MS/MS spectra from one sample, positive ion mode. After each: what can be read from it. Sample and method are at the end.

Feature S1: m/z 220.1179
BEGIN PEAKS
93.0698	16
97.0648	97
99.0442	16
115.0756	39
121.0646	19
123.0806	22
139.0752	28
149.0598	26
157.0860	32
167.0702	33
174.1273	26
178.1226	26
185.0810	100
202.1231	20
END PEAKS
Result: Ion formula probably C9H18NO5+. Eluted at 1.4 min.
Peak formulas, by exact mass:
- 93.0698 C7H9+
- 97.0648 C6H9O+
- 99.0442 C5H7O2+
- 115.0756 C6H11O2+
- 121.0646 C8H9O+ (CH9NO4 lost)
- 139.0752 C8H11O2+ (CH7NO3 lost)
- 149.0598 C9H9O2+ (H9NO3 lost)
- 157.0860 C8H13O3+ (CH5NO2 lost)
- 167.0702 C9H11O3+ (2 H2O + NH3 lost)
- 185.0810 C9H13O4+ (H2O + NH3 lost)

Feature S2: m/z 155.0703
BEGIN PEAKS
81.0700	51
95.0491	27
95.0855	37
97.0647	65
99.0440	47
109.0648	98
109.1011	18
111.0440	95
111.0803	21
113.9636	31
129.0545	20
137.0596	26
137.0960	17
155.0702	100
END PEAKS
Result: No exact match. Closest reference: 2-(hydroxymethyl)benzoic acid, O=C(O)c1ccccc1CO ([M+H]+ 153.0546), shifted by +2.0157 (+H2). Likely C8H10O3, observed as [M+H]+. The formula is firmer than the structure. Eluted at 1.2 min.
Peak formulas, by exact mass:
- 81.0700 C6H9+ (C2H2O3 lost)
- 95.0491 C6H7O+ (C2H4O2 lost)
- 97.0647 C6H9O+ (C2H2O2 lost)
- 99.0440 C5H7O2+ (C3H4O lost)
- 109.0648 C7H9O+ (CH2O2 lost)
- 111.0440 C6H7O2+ (C2H4O lost)
- 111.0803 C7H11O+ (CO2 lost)
- 137.0596 C8H9O2+ (H2O lost)
- 155.0702 C8H11O3+ precursor

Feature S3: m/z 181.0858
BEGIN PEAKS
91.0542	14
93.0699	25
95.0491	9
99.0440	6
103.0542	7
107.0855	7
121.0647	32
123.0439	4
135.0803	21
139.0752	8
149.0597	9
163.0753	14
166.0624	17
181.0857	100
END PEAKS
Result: Composition C10H13O3+; not identified further. Eluted at 1.3 min.
Peak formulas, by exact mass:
- 91.0542 C7H7+ (C3H6O3 lost)
- 93.0699 C7H9+ (C3H4O3 lost)
- 95.0491 C6H7O+ (C4H6O2 lost)
- 99.0440 C5H7O2+ (C5H6O lost)
- 103.0542 C8H7+ (C2H6O3 lost)
- 107.0855 C8H11+ (C2H2O3 lost)
- 121.0647 C8H9O+ (C2H4O2 lost)
- 123.0439 C7H7O2+ (C3H6O lost)
- 135.0803 C9H11O+ (CH2O2 lost)
- 139.0752 C8H11O2+ (C2H2O lost)
- 149.0597 C9H9O2+ (CH4O lost)
- 163.0753 C10H11O2+ (H2O lost)
- 166.0624 C9H10O3+•
- 181.0857 C10H13O3+ precursor

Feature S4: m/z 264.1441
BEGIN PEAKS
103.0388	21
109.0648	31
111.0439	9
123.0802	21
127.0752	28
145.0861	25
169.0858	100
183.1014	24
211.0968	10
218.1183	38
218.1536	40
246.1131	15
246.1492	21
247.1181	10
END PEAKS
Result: Ion C11H22NO6+, likely [M+NH4]+ of C11H18O6; structure open. Eluted at 1.4 min.
Peak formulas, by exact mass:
- 103.0388 C4H7O3+
- 109.0648 C7H9O+
- 111.0439 C6H7O2+
- 127.0752 C7H11O2+
- 145.0861 C7H13O3+
- 169.0858 C9H13O3+ (C2H9NO3 lost)
- 183.1014 C10H15O3+ (CH7NO3 lost)
- 211.0968 C11H15O4+ (2 H2O + NH3 lost)
- 247.1181 C11H19O6+ (NH3 lost)

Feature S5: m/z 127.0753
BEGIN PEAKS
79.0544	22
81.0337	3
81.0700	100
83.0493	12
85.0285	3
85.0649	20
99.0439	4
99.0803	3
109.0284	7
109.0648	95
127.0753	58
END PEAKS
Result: Composition C7H11O2+; not identified further. Eluted at 1.3 min.
Peak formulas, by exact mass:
- 79.0544 C6H7+ (CH4O2 lost)
- 81.0700 C6H9+ (CH2O2 lost)
- 83.0493 C5H7O+ (C2H4O lost)
- 85.0649 C5H9O+ (C2H2O lost)
- 109.0648 C7H9O+ (H2O lost)
- 127.0753 C7H11O2+ precursor

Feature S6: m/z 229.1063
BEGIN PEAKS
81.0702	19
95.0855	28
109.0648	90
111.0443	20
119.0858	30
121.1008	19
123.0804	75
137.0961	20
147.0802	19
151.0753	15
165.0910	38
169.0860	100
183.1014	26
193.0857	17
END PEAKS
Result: Composition C11H17O5+; not identified further. This ion alone may not settle the call. Eluted at 1.4 min.
Peak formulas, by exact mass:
- 81.0702 C6H9+
- 95.0855 C7H11+
- 109.0648 C7H9O+
- 111.0443 C6H7O2+
- 119.0858 C9H11+
- 137.0961 C9H13O+ (C2H4O4 lost)
- 147.0802 C10H11O+ (CH6O4 lost)
- 151.0753 C9H11O2+ (C2H6O3 lost)
- 165.0910 C10H13O2+ (CH2O2 + H2O lost)
- 169.0860 C9H13O3+ (C2H4O2 lost)
- 183.1014 C10H15O3+ (CH2O2 lost)
- 193.0857 C11H13O3+ (2 H2O lost)

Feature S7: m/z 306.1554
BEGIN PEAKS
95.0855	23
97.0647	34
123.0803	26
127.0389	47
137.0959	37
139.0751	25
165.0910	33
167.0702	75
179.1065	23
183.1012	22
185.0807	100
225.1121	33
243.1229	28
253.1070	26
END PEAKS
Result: Ion C13H24NO7+, likely [M+NH4]+ of C13H20O7; structure open. Eluted at 1.2 min.
Peak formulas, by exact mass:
- 95.0855 C7H11+
- 97.0647 C6H9O+
- 127.0389 C6H7O3+
- 137.0959 C9H13O+
- 139.0751 C8H11O2+
- 165.0910 C10H13O2+
- 167.0702 C9H11O3+
- 179.1065 C11H15O2+
- 183.1012 C10H15O3+
- 185.0807 C9H13O4+
- 225.1121 C12H17O4+ (CH7NO3 lost)
- 243.1229 C12H19O5+ (CH5NO2 lost)
- 253.1070 C13H17O5+ (2 H2O + NH3 lost)

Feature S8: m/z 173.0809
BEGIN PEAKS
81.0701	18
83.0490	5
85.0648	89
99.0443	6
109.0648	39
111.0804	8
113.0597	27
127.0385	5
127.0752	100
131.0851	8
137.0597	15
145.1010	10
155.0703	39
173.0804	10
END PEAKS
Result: Composition C8H13O4+; not identified further. Eluted at 1.5 min.
Peak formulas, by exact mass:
- 81.0701 C6H9+ (C2H4O4 lost)
- 83.0490 C5H7O+ (C3H6O3 lost)
- 85.0648 C5H9O+ (C3H4O3 lost)
- 99.0443 C5H7O2+ (C3H6O2 lost)
- 109.0648 C7H9O+ (CH2O2 + H2O lost)
- 111.0804 C7H11O+ (CH2O3 lost)
- 113.0597 C6H9O2+ (C2H4O2 lost)
- 127.0385 C6H7O3+ (C2H6O lost)
- 127.0752 C7H11O2+ (CH2O2 lost)
- 137.0597 C8H9O2+ (2 H2O lost)
- 155.0703 C8H11O3+ (H2O lost)
- 173.0804 C8H13O4+ precursor

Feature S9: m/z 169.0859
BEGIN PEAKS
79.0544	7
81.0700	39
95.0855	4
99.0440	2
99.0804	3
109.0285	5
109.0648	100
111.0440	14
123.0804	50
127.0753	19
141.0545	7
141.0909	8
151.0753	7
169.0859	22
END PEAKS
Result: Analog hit: 3-hydroxy-4,6-nonadienoic acid | CCC=CC=CC(O)CC(=O)O | [M+H-H2O]+ | delta +15.9949 | +O. That gives C9H13O3+. The formula is firmer than the structure. Eluted at 1.5 min.
Peak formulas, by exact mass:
- 79.0544 C6H7+ (C3H6O3 lost)
- 81.0700 C6H9+ (C3H4O3 lost)
- 99.0440 C5H7O2+ (C4H6O lost)
- 109.0648 C7H9O+ (C2H4O2 lost)
- 111.0440 C6H7O2+ (C3H6O lost)
- 127.0753 C7H11O2+ (C2H2O lost)
- 151.0753 C9H11O2+ (H2O lost)
- 169.0859 C9H13O3+ precursor

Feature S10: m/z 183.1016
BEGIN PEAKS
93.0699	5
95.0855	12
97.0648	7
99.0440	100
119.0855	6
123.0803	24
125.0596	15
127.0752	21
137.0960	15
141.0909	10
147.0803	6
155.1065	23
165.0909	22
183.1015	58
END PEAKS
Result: Composition C10H15O3+; not identified further. Eluted at 1.5 min.
Peak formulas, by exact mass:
- 93.0699 C7H9+ (C3H6O3 lost)
- 95.0855 C7H11+ (C3H4O3 lost)
- 97.0648 C6H9O+ (C4H6O2 lost)
- 99.0440 C5H7O2+ (C5H8O lost)
- 119.0855 C9H11+ (CH2O2 + H2O lost)
- 125.0596 C7H9O2+ (C3H6O lost)
- 127.0752 C7H11O2+ (C3H4O lost)
- 137.0960 C9H13O+ (CH2O2 lost)
- 141.0909 C8H13O2+ (C2H2O lost)
- 147.0803 C10H11O+ (2 H2O lost)
- 155.1065 C9H15O2+ (CO lost)
- 165.0909 C10H13O2+ (H2O lost)
- 183.1015 C10H15O3+ precursor

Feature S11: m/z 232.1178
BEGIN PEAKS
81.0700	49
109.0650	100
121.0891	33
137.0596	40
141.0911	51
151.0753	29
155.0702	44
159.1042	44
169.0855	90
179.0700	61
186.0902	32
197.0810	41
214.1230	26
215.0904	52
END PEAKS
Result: Composition C10H18NO5+; not identified further. Eluted at 1.4 min.
Peak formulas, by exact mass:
- 81.0700 C6H9+
- 109.0650 C7H9O+
- 137.0596 C8H9O2+ (C2H9NO3 lost)
- 141.0911 C8H13O2+ (C2H5NO3 lost)
- 151.0753 C9H11O2+ (CH7NO3 lost)
- 155.0702 C8H11O3+ (C2H7NO2 lost)
- 169.0855 C9H13O3+ (CH5NO2 lost)
- 179.0700 C10H11O3+ (2 H2O + NH3 lost)
- 197.0810 C10H13O4+ (H2O + NH3 lost)
- 215.0904 C10H15O5+ (NH3 lost)

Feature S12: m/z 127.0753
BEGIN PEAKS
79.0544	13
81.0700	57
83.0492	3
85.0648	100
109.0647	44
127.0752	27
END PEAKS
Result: Composition C7H11O2+; not identified further. Eluted at 1.5 min.
Peak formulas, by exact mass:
- 79.0544 C6H7+ (CH4O2 lost)
- 81.0700 C6H9+ (CH2O2 lost)
- 85.0648 C5H9O+ (C2H2O lost)
- 109.0647 C7H9O+ (H2O lost)
- 127.0752 C7H11O2+ precursor

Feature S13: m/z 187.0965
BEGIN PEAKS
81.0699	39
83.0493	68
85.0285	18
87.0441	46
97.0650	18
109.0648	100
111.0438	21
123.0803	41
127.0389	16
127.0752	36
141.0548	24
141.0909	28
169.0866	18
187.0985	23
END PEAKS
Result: Composition C9H15O4+; not identified further. Eluted at 1.4 min.
Peak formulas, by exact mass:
- 81.0699 C6H9+
- 83.0493 C5H7O+
- 85.0285 C4H5O2+
- 87.0441 C4H7O2+
- 97.0650 C6H9O+ (C3H6O3 lost)
- 109.0648 C7H9O+ (C2H6O3 lost)
- 111.0438 C6H7O2+ (C3H8O2 lost)
- 127.0389 C6H7O3+ (C3H8O lost)
- 127.0752 C7H11O2+ (C2H4O2 lost)
- 141.0548 C7H9O3+ (C2H6O lost)
- 141.0909 C8H13O2+ (CH2O2 lost)
- 169.0866 C9H13O3+ (H2O lost)
- 187.0985 C9H15O4+ precursor

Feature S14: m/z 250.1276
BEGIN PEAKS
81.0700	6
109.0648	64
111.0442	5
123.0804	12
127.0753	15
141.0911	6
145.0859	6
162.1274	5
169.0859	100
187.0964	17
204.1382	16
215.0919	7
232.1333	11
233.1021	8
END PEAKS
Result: Ion C10H20NO6+, likely [M+NH4]+ of C10H16O6; structure open. Eluted at 1.2 min.
Peak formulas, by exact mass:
- 81.0700 C6H9+
- 109.0648 C7H9O+
- 111.0442 C6H7O2+
- 127.0753 C7H11O2+
- 141.0911 C8H13O2+
- 145.0859 C7H13O3+
- 169.0859 C9H13O3+ (CH7NO3 lost)
- 187.0964 C9H15O4+ (CH5NO2 lost)
- 215.0919 C10H15O5+ (H2O + NH3 lost)
- 233.1021 C10H17O6+ (NH3 lost)

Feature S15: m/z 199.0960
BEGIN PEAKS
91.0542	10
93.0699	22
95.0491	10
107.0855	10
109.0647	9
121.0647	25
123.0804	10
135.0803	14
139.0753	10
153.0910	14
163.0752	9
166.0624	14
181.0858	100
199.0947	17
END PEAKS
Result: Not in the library, but it fragments like Methylxanthoxylin (COc1cc(OC)c(C(C)=O)c(O)c1C) offset by -12.0000 = -C. Ion C10H15O4+, neutral C10H14O4. Treat the relationship as a lead only. Eluted at 1.4 min.
Peak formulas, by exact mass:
- 91.0542 C7H7+
- 93.0699 C7H9+
- 95.0491 C6H7O+
- 107.0855 C8H11+ (C2H4O4 lost)
- 109.0647 C7H9O+ (C3H6O3 lost)
- 121.0647 C8H9O+ (C2H6O3 lost)
- 135.0803 C9H11O+ (CH2O2 + H2O lost)
- 139.0753 C8H11O2+ (C2H4O2 lost)
- 153.0910 C9H13O2+ (CH2O2 lost)
- 163.0752 C10H11O2+ (2 H2O lost)
- 166.0624 C9H10O3+•
- 181.0858 C10H13O3+ (H2O lost)
- 199.0947 C10H15O4+ precursor

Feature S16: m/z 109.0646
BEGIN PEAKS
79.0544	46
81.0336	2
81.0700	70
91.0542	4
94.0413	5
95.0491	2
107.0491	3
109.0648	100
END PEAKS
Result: Composition C7H9O+; not identified further. Eluted at 1.3 min.
Peak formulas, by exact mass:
- 79.0544 C6H7+ (CH2O lost)
- 81.0700 C6H9+ (CO lost)
- 91.0542 C7H7+ (H2O lost)
- 109.0648 C7H9O+ precursor

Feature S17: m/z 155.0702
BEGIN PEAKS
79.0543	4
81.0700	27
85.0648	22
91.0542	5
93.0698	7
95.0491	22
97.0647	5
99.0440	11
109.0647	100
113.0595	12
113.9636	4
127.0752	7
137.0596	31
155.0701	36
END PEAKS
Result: Composition C8H11O3+; not identified further. Eluted at 1.5 min.
Peak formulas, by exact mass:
- 79.0543 C6H7+ (C2H4O3 lost)
- 81.0700 C6H9+ (C2H2O3 lost)
- 85.0648 C5H9O+ (C3H2O2 lost)
- 91.0542 C7H7+ (CH2O2 + H2O lost)
- 93.0698 C7H9+ (CH2O3 lost)
- 95.0491 C6H7O+ (C2H4O2 lost)
- 97.0647 C6H9O+ (C2H2O2 lost)
- 99.0440 C5H7O2+ (C3H4O lost)
- 109.0647 C7H9O+ (CH2O2 lost)
- 113.0595 C6H9O2+ (C2H2O lost)
- 127.0752 C7H11O2+ (CO lost)
- 137.0596 C8H9O2+ (H2O lost)
- 155.0701 C8H11O3+ precursor

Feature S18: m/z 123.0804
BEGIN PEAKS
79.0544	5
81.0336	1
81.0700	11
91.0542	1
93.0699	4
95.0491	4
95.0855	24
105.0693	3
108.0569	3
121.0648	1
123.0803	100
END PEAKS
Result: Composition C8H11O+; not identified further. Eluted at 1.5 min.
Peak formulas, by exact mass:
- 79.0544 C6H7+ (C2H4O lost)
- 81.0700 C6H9+ (C2H2O lost)
- 93.0699 C7H9+ (CH2O lost)
- 95.0491 C6H7O+ (C2H4 lost)
- 95.0855 C7H11+ (CO lost)
- 105.0693 C8H9+ (H2O lost)
- 108.0569 C7H8O+•

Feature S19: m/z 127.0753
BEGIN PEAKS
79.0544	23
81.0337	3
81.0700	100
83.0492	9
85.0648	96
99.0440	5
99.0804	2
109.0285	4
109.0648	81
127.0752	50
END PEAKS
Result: Composition C7H11O2+; not identified further. Eluted at 1.4 min.
Peak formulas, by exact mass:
- 79.0544 C6H7+ (CH4O2 lost)
- 81.0700 C6H9+ (CH2O2 lost)
- 83.0492 C5H7O+ (C2H4O lost)
- 85.0648 C5H9O+ (C2H2O lost)
- 99.0440 C5H7O2+ (C2H4 lost)
- 109.0648 C7H9O+ (H2O lost)
- 127.0752 C7H11O2+ precursor

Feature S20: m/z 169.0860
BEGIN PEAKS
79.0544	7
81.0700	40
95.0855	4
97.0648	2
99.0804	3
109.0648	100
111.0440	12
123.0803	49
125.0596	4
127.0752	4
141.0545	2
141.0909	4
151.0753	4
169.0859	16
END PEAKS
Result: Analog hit: Vanylglycol | COc1cc(C(O)CO)ccc1O | [M+H-H2O]+ | delta +2.0157 | +H2. That gives C9H13O3+. The formula is firmer than the structure. Eluted at 1.4 min.
Peak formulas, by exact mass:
- 79.0544 C6H7+ (C3H6O3 lost)
- 81.0700 C6H9+ (C3H4O3 lost)
- 97.0648 C6H9O+ (C3H4O2 lost)
- 109.0648 C7H9O+ (C2H4O2 lost)
- 111.0440 C6H7O2+ (C3H6O lost)
- 125.0596 C7H9O2+ (C2H4O lost)
- 127.0752 C7H11O2+ (C2H2O lost)
- 151.0753 C9H11O2+ (H2O lost)
- 169.0859 C9H13O3+ precursor

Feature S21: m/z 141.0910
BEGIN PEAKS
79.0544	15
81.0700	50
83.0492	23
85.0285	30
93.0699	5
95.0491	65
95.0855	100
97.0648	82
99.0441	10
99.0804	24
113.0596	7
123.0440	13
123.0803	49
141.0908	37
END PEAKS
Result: Composition C8H13O2+; not identified further. Eluted at 1.4 min.
Peak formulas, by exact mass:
- 79.0544 C6H7+ (C2H6O2 lost)
- 81.0700 C6H9+ (C2H4O2 lost)
- 83.0492 C5H7O+ (C3H6O lost)
- 85.0285 C4H5O2+ (C4H8 lost)
- 93.0699 C7H9+ (CH4O2 lost)
- 95.0491 C6H7O+ (C2H6O lost)
- 95.0855 C7H11+ (CH2O2 lost)
- 97.0648 C6H9O+ (C2H4O lost)
- 99.0441 C5H7O2+ (C3H6 lost)
- 99.0804 C6H11O+ (C2H2O lost)
- 113.0596 C6H9O2+ (C2H4 lost)
- 141.0908 C8H13O2+ precursor

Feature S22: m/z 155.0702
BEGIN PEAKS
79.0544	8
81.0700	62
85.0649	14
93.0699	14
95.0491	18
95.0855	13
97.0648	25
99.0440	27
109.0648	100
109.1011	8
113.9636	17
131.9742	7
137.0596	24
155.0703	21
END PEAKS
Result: Composition C8H11O3+; not identified further. Eluted at 1.4 min.
Peak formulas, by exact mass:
- 79.0544 C6H7+ (C2H4O3 lost)
- 81.0700 C6H9+ (C2H2O3 lost)
- 85.0649 C5H9O+ (C3H2O2 lost)
- 93.0699 C7H9+ (CH2O3 lost)
- 95.0491 C6H7O+ (C2H4O2 lost)
- 97.0648 C6H9O+ (C2H2O2 lost)
- 99.0440 C5H7O2+ (C3H4O lost)
- 109.0648 C7H9O+ (CH2O2 lost)
- 137.0596 C8H9O2+ (H2O lost)
- 155.0703 C8H11O3+ precursor

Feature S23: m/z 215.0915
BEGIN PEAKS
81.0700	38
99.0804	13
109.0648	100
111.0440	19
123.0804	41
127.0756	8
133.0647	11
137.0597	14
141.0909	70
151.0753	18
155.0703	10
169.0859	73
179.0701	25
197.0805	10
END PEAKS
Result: Composition C10H15O5+; not identified further. Eluted at 1.5 min.
Peak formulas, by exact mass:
- 81.0700 C6H9+
- 99.0804 C6H11O+
- 109.0648 C7H9O+
- 111.0440 C6H7O2+
- 127.0756 C7H11O2+ (C3H4O3 lost)
- 133.0647 C9H9O+ (CH6O4 lost)
- 137.0597 C8H9O2+ (C2H6O3 lost)
- 141.0909 C8H13O2+ (C2H2O3 lost)
- 151.0753 C9H11O2+ (CH2O2 + H2O lost)
- 155.0703 C8H11O3+ (C2H4O2 lost)
- 169.0859 C9H13O3+ (CH2O2 lost)
- 179.0701 C10H11O3+ (2 H2O lost)
- 197.0805 C10H13O4+ (H2O lost)

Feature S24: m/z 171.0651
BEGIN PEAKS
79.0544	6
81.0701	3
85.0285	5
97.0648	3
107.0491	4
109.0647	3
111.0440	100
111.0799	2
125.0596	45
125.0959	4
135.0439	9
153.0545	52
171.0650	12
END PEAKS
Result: Composition C8H11O4+; not identified further. Eluted at 1.3 min.
Peak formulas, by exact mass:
- 79.0544 C6H7+ (C2H4O4 lost)
- 85.0285 C4H5O2+ (C4H6O2 lost)
- 107.0491 C7H7O+ (CH2O2 + H2O lost)
- 111.0440 C6H7O2+ (C2H4O2 lost)
- 125.0596 C7H9O2+ (CH2O2 lost)
- 135.0439 C8H7O2+ (2 H2O lost)
- 153.0545 C8H9O3+ (H2O lost)
- 171.0650 C8H11O4+ precursor

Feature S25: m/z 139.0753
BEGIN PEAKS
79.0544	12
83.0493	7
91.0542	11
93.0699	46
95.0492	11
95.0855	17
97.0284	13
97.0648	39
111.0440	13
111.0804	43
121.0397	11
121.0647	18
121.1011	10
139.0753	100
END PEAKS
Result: Composition C8H11O2+; not identified further. Eluted at 1.5 min.
Peak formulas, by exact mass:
- 79.0544 C6H7+ (C2H4O2 lost)
- 83.0493 C5H7O+ (C3H4O lost)
- 91.0542 C7H7+ (CH4O2 lost)
- 93.0699 C7H9+ (CH2O2 lost)
- 95.0492 C6H7O+ (C2H4O lost)
- 95.0855 C7H11+ (CO2 lost)
- 97.0284 C5H5O2+ (C3H6 lost)
- 97.0648 C6H9O+ (C2H2O lost)
- 111.0440 C6H7O2+ (C2H4 lost)
- 111.0804 C7H11O+ (CO lost)
- 121.0647 C8H9O+ (H2O lost)
- 139.0753 C8H11O2+ precursor

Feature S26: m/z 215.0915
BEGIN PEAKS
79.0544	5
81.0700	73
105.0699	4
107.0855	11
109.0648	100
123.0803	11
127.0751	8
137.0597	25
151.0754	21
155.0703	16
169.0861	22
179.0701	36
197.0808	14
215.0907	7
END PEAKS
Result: Composition C10H15O5+; not identified further. Eluted at 1.4 min.
Peak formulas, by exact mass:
- 79.0544 C6H7+
- 81.0700 C6H9+
- 105.0699 C8H9+
- 107.0855 C8H11+
- 109.0648 C7H9O+
- 127.0751 C7H11O2+ (C3H4O3 lost)
- 137.0597 C8H9O2+ (C2H6O3 lost)
- 151.0754 C9H11O2+ (CH2O2 + H2O lost)
- 155.0703 C8H11O3+ (C2H4O2 lost)
- 169.0861 C9H13O3+ (CH2O2 lost)
- 179.0701 C10H11O3+ (2 H2O lost)
- 197.0808 C10H13O4+ (H2O lost)
- 215.0907 C10H15O5+ precursor

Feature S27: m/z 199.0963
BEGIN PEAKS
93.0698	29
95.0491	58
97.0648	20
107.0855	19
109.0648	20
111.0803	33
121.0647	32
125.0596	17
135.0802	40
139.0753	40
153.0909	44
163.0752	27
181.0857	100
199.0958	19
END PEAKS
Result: Level 3: related to the [M+H]+ ion of 7,8-dihydroxy-3,5,7-trimethyl-8,8a-dihydro-1H-isochromen-6(7H)-one, CC1=CC2=C(C)C(=O)C(C)(O)C(O)C2CO1, with -C2H2 (-26.0157 Da). So [M+H]+ of C10H14O4. The link is tentative. Eluted at 1.3 min.
Peak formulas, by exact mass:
- 93.0698 C7H9+
- 95.0491 C6H7O+
- 97.0648 C6H9O+
- 107.0855 C8H11+ (C2H4O4 lost)
- 109.0648 C7H9O+ (C3H6O3 lost)
- 111.0803 C7H11O+ (C3H4O3 lost)
- 121.0647 C8H9O+ (C2H6O3 lost)
- 135.0802 C9H11O+ (CH2O2 + H2O lost)
- 139.0753 C8H11O2+ (C2H4O2 lost)
- 153.0909 C9H13O2+ (CH2O2 lost)
- 163.0752 C10H11O2+ (2 H2O lost)
- 181.0857 C10H13O3+ (H2O lost)
- 199.0958 C10H15O4+ precursor

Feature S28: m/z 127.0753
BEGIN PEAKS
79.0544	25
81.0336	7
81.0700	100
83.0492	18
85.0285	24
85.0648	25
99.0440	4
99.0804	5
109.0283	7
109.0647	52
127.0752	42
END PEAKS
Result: Composition C7H11O2+; not identified further. Eluted at 1.2 min.
Peak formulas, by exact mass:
- 79.0544 C6H7+ (CH4O2 lost)
- 81.0336 C5H5O+ (C2H6O lost)
- 81.0700 C6H9+ (CH2O2 lost)
- 83.0492 C5H7O+ (C2H4O lost)
- 85.0285 C4H5O2+ (C3H6 lost)
- 85.0648 C5H9O+ (C2H2O lost)
- 99.0440 C5H7O2+ (C2H4 lost)
- 99.0804 C6H11O+ (CO lost)
- 109.0647 C7H9O+ (H2O lost)
- 127.0752 C7H11O2+ precursor

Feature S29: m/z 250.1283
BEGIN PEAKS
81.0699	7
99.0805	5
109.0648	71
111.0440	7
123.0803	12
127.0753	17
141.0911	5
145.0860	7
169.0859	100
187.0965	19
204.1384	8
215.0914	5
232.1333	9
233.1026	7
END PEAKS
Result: Composition C10H20NO6+; not identified further. Eluted at 1.3 min.
Peak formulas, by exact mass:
- 81.0699 C6H9+
- 99.0805 C6H11O+
- 109.0648 C7H9O+
- 111.0440 C6H7O2+
- 127.0753 C7H11O2+
- 141.0911 C8H13O2+
- 145.0860 C7H13O3+
- 169.0859 C9H13O3+ (CH7NO3 lost)
- 187.0965 C9H15O4+ (CH5NO2 lost)
- 215.0914 C10H15O5+ (H2O + NH3 lost)
- 233.1026 C10H17O6+ (NH3 lost)

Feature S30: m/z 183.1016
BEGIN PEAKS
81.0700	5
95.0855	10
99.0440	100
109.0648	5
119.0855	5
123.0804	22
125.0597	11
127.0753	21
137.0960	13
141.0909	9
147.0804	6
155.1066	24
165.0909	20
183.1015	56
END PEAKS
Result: Composition C10H15O3+; not identified further. Eluted at 1.4 min.
Peak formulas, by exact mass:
- 81.0700 C6H9+
- 95.0855 C7H11+ (C3H4O3 lost)
- 99.0440 C5H7O2+ (C5H8O lost)
- 109.0648 C7H9O+ (C3H6O2 lost)
- 119.0855 C9H11+ (CH2O2 + H2O lost)
- 125.0597 C7H9O2+ (C3H6O lost)
- 127.0753 C7H11O2+ (C3H4O lost)
- 137.0960 C9H13O+ (CH2O2 lost)
- 141.0909 C8H13O2+ (C2H2O lost)
- 147.0804 C10H11O+ (2 H2O lost)
- 155.1066 C9H15O2+ (CO lost)
- 165.0909 C10H13O2+ (H2O lost)
- 183.1015 C10H15O3+ precursor

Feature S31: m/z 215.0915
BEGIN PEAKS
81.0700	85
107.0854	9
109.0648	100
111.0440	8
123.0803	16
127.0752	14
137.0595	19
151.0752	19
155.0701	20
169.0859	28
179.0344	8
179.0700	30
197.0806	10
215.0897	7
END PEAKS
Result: Composition C10H15O5+; not identified further. Eluted at 1.3 min.
Peak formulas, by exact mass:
- 81.0700 C6H9+
- 107.0854 C8H11+
- 109.0648 C7H9O+
- 111.0440 C6H7O2+
- 127.0752 C7H11O2+ (C3H4O3 lost)
- 137.0595 C8H9O2+ (C2H6O3 lost)
- 151.0752 C9H11O2+ (CH2O2 + H2O lost)
- 155.0701 C8H11O3+ (C2H4O2 lost)
- 169.0859 C9H13O3+ (CH2O2 lost)
- 179.0700 C10H11O3+ (2 H2O lost)
- 197.0806 C10H13O4+ (H2O lost)
- 215.0897 C10H15O5+ precursor

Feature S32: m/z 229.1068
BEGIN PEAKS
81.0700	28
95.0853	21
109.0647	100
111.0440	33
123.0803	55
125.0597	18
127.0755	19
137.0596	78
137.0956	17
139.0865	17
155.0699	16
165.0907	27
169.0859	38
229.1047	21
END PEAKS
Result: Composition C11H17O5+; not identified further. This ion alone may not settle the call. Eluted at 1.4 min.
Peak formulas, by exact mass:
- 81.0700 C6H9+
- 95.0853 C7H11+
- 109.0647 C7H9O+
- 111.0440 C6H7O2+
- 125.0597 C7H9O2+
- 127.0755 C7H11O2+
- 137.0596 C8H9O2+ (C3H8O3 lost)
- 137.0956 C9H13O+ (C2H4O4 lost)
- 155.0699 C8H11O3+ (C3H6O2 lost)
- 165.0907 C10H13O2+ (CH2O2 + H2O lost)
- 169.0859 C9H13O3+ (C2H4O2 lost)
- 229.1047 C11H17O5+ precursor

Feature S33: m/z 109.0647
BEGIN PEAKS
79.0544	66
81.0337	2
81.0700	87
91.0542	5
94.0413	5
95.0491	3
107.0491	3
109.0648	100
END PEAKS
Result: Composition C7H9O+; not identified further. Eluted at 1.5 min.
Peak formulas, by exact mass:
- 79.0544 C6H7+ (CH2O lost)
- 81.0700 C6H9+ (CO lost)
- 91.0542 C7H7+ (H2O lost)
- 109.0648 C7H9O+ precursor

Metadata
Organism listed for the study: Homo sapiens
MS platform: Q Exactive
Extract: ethanol
Material: surface swab
Setting: house
Data set: Homechem LCMS data
